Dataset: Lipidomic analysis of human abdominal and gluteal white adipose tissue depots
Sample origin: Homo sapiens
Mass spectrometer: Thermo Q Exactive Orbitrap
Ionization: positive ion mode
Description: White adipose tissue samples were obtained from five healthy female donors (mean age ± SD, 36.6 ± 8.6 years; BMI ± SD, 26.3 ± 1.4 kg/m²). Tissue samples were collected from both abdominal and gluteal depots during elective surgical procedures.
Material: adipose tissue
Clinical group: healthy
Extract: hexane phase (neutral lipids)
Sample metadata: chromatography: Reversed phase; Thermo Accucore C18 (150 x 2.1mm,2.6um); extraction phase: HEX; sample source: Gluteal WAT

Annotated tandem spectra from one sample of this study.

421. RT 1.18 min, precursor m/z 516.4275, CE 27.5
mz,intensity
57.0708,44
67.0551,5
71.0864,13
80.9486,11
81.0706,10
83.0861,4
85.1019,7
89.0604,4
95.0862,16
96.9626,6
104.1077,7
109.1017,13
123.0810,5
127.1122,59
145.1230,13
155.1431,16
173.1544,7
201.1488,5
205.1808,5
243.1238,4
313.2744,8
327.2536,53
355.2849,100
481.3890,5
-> The ion is C29H58NO6+. Class: Glycerolipids.
Assigned peaks: 57.0708 = C4H9+; 67.0551 = C5H7+; 71.0864 = C5H11+; 81.0706 = C6H9+; 83.0861 = C6H11+; 85.1019 = C6H13+; 95.0862 = C7H11+; 109.1017 = C8H13+; 123.0810 = C8H11O+; 127.1122 = C8H15O+; 145.1230 = C8H17O2+; 155.1431 = C10H19O+; 173.1544 = C10H21O2+; 201.1488 = C11H21O3+; 205.1808 = C11H25O3+; 243.1238 = C12H19O5+; 313.2744 = C19H37O3+; 327.2536 = C19H35O4+; 355.2849 = C21H39O4+

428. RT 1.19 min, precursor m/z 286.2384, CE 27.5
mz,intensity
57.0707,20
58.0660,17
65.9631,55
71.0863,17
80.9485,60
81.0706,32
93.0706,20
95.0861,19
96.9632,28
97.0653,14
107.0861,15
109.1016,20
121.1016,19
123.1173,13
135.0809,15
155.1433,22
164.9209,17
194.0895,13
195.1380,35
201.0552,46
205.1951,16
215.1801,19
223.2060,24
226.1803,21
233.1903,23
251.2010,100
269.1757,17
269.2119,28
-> The ion is C16H32NO3+.
Assigned peaks: 57.0707 = C4H9+; 71.0863 = C5H11+; 81.0706 = C6H9+; 93.0706 = C7H9+; 95.0861 = C7H11+; 97.0653 = C6H9O+; 107.0861 = C8H11+; 109.1016 = C8H13+; 135.0809 = C9H11O+; 155.1433 = C10H19O+; 205.1951 = C15H25+ loss of CH7NO3; 215.1801 = C16H23+ loss of H9NO3; 223.2060 = C15H27O+ loss of CH5NO2; 226.1803 = C13H24NO2+ loss of C3H8O; 233.1903 = C16H25O+ loss of 2 H2O + NH3; 251.2010 = C16H27O2+ loss of H2O + NH3; 269.2119 = C16H29O3+ loss of NH3

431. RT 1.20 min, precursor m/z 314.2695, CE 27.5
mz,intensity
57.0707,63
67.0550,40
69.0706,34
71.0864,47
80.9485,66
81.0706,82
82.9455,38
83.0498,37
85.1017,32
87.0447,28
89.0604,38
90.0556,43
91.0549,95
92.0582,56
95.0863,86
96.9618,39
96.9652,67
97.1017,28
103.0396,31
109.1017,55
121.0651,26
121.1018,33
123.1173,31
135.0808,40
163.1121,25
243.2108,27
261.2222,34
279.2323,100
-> The ion is C18H36NO3+.
Assigned peaks: 57.0707 = C4H9+; 67.0550 = C5H7+; 69.0706 = C5H9+; 71.0864 = C5H11+; 81.0706 = C6H9+; 83.0498 = C5H7O+; 85.1017 = C6H13+; 87.0447 = C4H7O2+; 91.0549 = C7H7+; 95.0863 = C7H11+; 97.1017 = C7H13+; 103.0396 = C4H7O3+; 109.1017 = C8H13+; 121.0651 = C8H9O+; 135.0808 = C9H11O+; 163.1121 = C11H15O+; 261.2222 = C18H29O+ loss of 2 H2O + NH3; 279.2323 = C18H31O2+ loss of H2O + NH3
